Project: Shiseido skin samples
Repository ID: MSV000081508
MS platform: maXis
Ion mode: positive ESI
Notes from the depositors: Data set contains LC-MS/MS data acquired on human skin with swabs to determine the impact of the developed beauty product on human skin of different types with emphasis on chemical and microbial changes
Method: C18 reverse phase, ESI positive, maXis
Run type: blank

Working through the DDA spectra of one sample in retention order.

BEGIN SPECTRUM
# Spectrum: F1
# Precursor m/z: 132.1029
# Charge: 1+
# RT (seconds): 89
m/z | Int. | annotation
86.0948 | 297 | C5H12N+
113.9667 | 166 | 
132.1013 | 1000 | C6H14NO2+ precursor
END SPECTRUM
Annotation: Ion C6H14NO2+, likely [M+H]+ of C6H13NO2; structure open. Class: Carboxylic acids and derivatives. Estimated probability 0.99.
Chance of each structure for C6H13NO2 [M+H]+: 0.25 Leucine, CC(C)CC(N)C(=O)O | 0.11 Isoleucine, CCC(C)C(N)C(=O)O | 0.64 not listed

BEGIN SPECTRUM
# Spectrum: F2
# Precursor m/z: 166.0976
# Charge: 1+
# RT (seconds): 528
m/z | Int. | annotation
107.0602 | 165 | C6H7N2+
124.0792 | 134 | 
148.0882 | 110 | C8H10N3+
150.0651 | 213 | C7H8N3O+
166.0959 | 1000 | C8H12N3O+ precursor
END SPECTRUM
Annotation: Ion C8H12N3O+, likely [M+H]+ of C8H11N3O; structure open. Estimated probability 0.92.
Chance of each structure for C8H11N3O [M+H]+: 0.10 CC(=O)Nc1c(N)cccc1N (in silico) | 0.05 CC(=NO)c1cnc(C)nc1C | 0.03 Cc1cc(C2CC2O)nc(N)n1 (in silico) | 0.82 not listed

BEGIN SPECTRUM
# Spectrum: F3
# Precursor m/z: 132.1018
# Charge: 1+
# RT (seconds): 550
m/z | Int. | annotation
86.0965 | 1000 | C5H12N+
115.9716 | 103 | 
116.9684 | 121 | 
124.9672 | 111 | 
132.1018 | 492 | C6H14NO2+ precursor
END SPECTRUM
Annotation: Ion C6H14NO2+, likely [M+H]+ of C6H13NO2; structure open. Class: Carboxylic acids and derivatives. Estimated probability 0.96.
Chance of each structure for C6H13NO2 [M+H]+: 0.34 Isoleucine, CCC(C)C(N)C(=O)O | 0.04 Leucine, CC(C)CC(N)C(=O)O | 0.62 not listed
